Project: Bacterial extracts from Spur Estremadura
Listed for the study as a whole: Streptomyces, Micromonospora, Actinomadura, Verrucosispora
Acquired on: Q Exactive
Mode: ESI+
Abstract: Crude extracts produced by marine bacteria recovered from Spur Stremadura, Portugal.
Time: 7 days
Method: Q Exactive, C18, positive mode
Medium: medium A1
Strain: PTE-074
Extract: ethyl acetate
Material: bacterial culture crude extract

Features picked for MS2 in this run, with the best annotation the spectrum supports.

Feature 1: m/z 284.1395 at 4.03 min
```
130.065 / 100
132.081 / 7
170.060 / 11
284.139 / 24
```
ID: [M+H]+ of cyclo(L-Trp-L-Pro) (C16H17N3O2); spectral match. O=C1NC(Cc2c[nH]c3ccccc23)C(=O)N2CCCC12.
Fragment ions: 130.065 C9H8N+ indolylmethyl (quinolinium); 132.081 C9H10N+ from *Cc1c[nH]c2ccccc12; 170.060 C11H8NO+; 284.139 C16H18N3O2+ (precursor)

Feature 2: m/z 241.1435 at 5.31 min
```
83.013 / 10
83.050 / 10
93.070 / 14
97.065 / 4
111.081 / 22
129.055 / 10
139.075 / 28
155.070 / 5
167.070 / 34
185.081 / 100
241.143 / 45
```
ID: Ion C13H21O4+, likely [M+H]+ of C13H20O4; structure open. (p = 0.96).
Fragment ions: 83.013 C4H3O2+; 83.050 C5H7O+; 93.070 C7H9+; 97.065 C6H9O+; 111.081 C7H11O+; 129.055 C6H9O3+; 139.075 C8H11O2+; 155.070 C8H11O3+ (loss of C5H10O); 167.070 C9H11O3+ (loss of C4H10O); 185.081 C9H13O4+ (loss of C4H8); 241.143 C13H21O4+ (precursor)

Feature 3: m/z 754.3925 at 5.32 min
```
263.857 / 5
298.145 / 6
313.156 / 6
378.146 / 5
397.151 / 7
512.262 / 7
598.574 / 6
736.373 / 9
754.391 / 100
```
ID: No annotation.

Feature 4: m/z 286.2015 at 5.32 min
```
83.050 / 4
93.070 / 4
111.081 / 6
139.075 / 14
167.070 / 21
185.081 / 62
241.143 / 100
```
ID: Composition C15H28NO4+; not identified further. (p = 1.00).
Fragment ions: 83.050 C5H7O+; 93.070 C7H9+; 111.081 C7H11O+; 139.075 C8H11O2+; 185.081 C9H13O4+; 241.143 C13H21O4+ (loss of C2H7N)

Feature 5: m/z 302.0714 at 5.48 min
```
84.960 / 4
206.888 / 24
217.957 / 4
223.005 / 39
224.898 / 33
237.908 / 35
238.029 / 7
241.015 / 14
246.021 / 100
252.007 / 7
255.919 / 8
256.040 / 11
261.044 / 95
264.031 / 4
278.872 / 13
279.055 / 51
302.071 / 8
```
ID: Unassigned.

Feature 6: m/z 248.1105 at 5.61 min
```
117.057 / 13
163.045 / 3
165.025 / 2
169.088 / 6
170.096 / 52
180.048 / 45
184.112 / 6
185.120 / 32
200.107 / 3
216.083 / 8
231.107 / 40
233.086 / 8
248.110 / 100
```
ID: Composition C14H18NOS+; not identified further. (p = 0.96).
Fragment ions: 117.057 C8H7N+•; 169.088 C12H11N+•; 170.096 C12H12N+ (loss of C2H6OS); 180.048 C9H10NOS+ (loss of C5H8); 184.112 C13H14N+ (loss of CH4OS); 185.120 C13H15N+•; 200.107 C13H14NO+ (loss of CH4S); 231.107 C14H17NS+•; 233.086 C13H15NOS+•; 248.110 C14H18NOS+ (precursor)

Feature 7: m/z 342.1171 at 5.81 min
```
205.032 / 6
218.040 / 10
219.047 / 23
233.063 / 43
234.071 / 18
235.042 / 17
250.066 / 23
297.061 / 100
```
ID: No annotation.

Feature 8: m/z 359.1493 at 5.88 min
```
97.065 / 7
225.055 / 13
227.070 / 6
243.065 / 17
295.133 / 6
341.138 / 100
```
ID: Ion C20H23O6+, likely [M+H]+ of C20H22O6; structure open. (p = 0.97).
Fragment ions: 97.065 C6H9O+; 225.055 C14H9O3+; 227.070 C14H11O3+; 243.065 C14H11O4+; 295.133 C19H19O3+ (loss of CH2O2 + H2O); 341.138 C20H21O5+ (loss of H2O)

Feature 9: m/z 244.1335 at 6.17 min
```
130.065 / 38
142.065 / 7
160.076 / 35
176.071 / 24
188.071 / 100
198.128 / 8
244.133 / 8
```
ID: Ion C15H18NO2+, likely [M+H]+ of C15H17NO2; structure open. Likely class: Indoles and derivatives. (p = 0.96).
Fragment ions: 130.065 C9H8N+; 142.065 C10H8N+; 160.076 C10H10NO+ (loss of C5H8O); 176.071 C10H10NO2+ (loss of C5H8); 188.071 C11H10NO2+ (loss of C4H8); 198.128 C14H16N+ (loss of CH2O2); 244.133 C15H18NO2+ (precursor)

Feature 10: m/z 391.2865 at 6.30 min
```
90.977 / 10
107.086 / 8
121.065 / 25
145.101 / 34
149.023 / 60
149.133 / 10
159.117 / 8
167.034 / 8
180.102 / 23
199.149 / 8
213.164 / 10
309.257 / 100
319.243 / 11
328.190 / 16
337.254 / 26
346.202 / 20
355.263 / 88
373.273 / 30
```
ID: [M+H]+ of C24H38O4. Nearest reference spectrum 12-Ketolithocholic acid, C(CC(C)C1CCC2C3CCC4CC(O)CCC4(C)C3CC(=O)C12C)C(=O)O; the fit is partial, so an isomer is as likely.
Fragment ions: 107.086 C8H11+; 145.101 C11H13+; 149.023 C8H5O3+; 149.133 C11H17+; 159.117 C12H15+; 167.034 C8H7O4+; 199.149 C15H19+; 213.164 C16H21+; 309.257 C23H33+ (loss of CH6O4); 319.243 C24H31+ (loss of H8O4); 337.254 C24H33O+ (loss of 3 H2O); 355.263 C24H35O2+ (loss of 2 H2O); 373.273 C24H37O3+ (loss of H2O)

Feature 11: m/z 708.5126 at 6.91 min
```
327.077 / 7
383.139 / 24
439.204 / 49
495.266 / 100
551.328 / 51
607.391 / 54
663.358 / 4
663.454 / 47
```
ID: Not annotated.

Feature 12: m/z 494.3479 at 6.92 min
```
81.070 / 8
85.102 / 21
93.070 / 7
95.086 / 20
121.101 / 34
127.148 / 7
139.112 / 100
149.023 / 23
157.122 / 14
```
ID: Composition C28H48NO6+; not identified further. (p = 0.98).
Fragment ions: 81.070 C6H9+; 85.102 C6H13+; 93.070 C7H9+; 95.086 C7H11+; 121.101 C9H13+; 127.148 C9H19+; 139.112 C9H15O+; 149.023 C8H5O3+; 157.122 C9H17O2+

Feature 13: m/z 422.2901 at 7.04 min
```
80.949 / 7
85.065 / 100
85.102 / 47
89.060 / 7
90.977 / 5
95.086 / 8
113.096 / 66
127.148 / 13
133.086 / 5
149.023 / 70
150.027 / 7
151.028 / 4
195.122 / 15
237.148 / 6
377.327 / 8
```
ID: Ion formula probably C24H40NO5+. (p = 0.80).
Fragment ions: 85.065 C5H9O+; 85.102 C6H13+; 95.086 C7H11+; 113.096 C7H13O+; 127.148 C9H19+; 149.023 C8H5O3+; 195.122 C8H19O5+; 237.148 C14H21O3+

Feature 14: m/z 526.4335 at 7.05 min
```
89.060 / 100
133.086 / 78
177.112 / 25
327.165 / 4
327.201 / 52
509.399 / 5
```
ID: Ion C27H60NO8+, likely [M+NH4]+ of C27H56O8; structure open. Likely class: Organooxygen compounds. (p = 0.99).
Chance of each structure for C27H56O8 [M+NH4]+: CCCCCCCCCCCCCOCCOCCOCCOCCOCCOCCOCCO (0.19); CCCCCCCCCCCC(C)OCCOCCOCCOCCOCCOCCOCCO (in silico) (0.10); other (0.71)
Fragment ions: 327.201 C14H31O8+

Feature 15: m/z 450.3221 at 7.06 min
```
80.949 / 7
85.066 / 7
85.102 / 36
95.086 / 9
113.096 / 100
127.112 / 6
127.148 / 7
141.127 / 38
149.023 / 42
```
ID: Composition C26H44NO5+; not identified further. (p = 0.99).
Fragment ions: 85.066 C5H9O+; 85.102 C6H13+; 95.086 C7H11+; 113.096 C7H13O+; 127.112 C8H15O+; 127.148 C9H19+; 141.127 C9H17O+; 149.023 C8H5O3+

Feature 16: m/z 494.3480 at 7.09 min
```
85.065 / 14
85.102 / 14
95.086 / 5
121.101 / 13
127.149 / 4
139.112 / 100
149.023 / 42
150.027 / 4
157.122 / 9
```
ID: Composition C28H48NO6+; not identified further. (p = 0.98).
Fragment ions: 85.065 C5H9O+; 85.102 C6H13+; 95.086 C7H11+; 121.101 C9H13+; 127.149 C9H19+; 139.112 C9H15O+; 149.023 C8H5O3+; 157.122 C9H17O2+

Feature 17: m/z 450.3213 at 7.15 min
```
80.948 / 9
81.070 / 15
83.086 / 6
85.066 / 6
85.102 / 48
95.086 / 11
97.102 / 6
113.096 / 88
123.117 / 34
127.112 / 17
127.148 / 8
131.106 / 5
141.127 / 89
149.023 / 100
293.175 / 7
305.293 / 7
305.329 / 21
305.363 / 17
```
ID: Ion C26H44NO5+, likely [M+NH4]+ of C26H40O5; structure open. Likely class: Benzene and substituted derivatives. (p = 0.91).
Fragment ions: 81.070 C6H9+; 83.086 C6H11+; 85.066 C5H9O+; 85.102 C6H13+; 95.086 C7H11+; 97.102 C7H13+; 113.096 C7H13O+; 123.117 C9H15+; 127.112 C8H15O+; 127.148 C9H19+; 131.106 C7H15O2+; 141.127 C9H17O+; 149.023 C8H5O3+; 293.175 C17H25O4+

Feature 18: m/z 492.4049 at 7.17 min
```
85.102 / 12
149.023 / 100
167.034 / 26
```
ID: Ion C30H54NO4+, likely [M+NH4]+ of C30H50O4; structure open. (p = 0.92).
Chance of each structure for C30H50O4 [M+NH4]+: Diundecyl phthalate, CCCCCCCCCCCOC(=O)c1ccccc1C(=O)OCCCCCCCCCCC (0.04); bis(9-methyldecyl) benzene-1,4-dicarboxylate, CC(C)CCCCCCCCOC(=O)c1ccc(C(=O)OCCCCCCCCC(C)C)cc1 (0.03); CCCCCCCCCCCCOC(=O)c1ccc(C(=O)OCCCCCCCCCC)cc1 (in silico) (0.03); other (0.90)
Fragment ions: 85.102 C6H13+; 149.023 C8H5O3+; 167.034 C8H7O4+

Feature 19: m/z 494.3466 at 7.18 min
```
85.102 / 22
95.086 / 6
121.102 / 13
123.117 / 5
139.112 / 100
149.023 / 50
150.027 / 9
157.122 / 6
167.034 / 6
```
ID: Composition C28H48NO6+; not identified further. (p = 0.98).
Fragment ions: 85.102 C6H13+; 95.086 C7H11+; 121.102 C9H13+; 123.117 C9H15+; 139.112 C9H15O+; 149.023 C8H5O3+; 157.122 C9H17O2+; 167.034 C8H7O4+

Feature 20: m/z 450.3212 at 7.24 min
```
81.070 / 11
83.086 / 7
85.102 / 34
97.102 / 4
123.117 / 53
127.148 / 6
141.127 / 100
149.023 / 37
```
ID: Composition C26H44NO5+; not identified further. Likely class: Benzene and substituted derivatives. (p = 0.97).
Fragment ions: 81.070 C6H9+; 83.086 C6H11+; 85.102 C6H13+; 97.102 C7H13+; 123.117 C9H15+; 127.148 C9H19+; 141.127 C9H17O+; 149.023 C8H5O3+
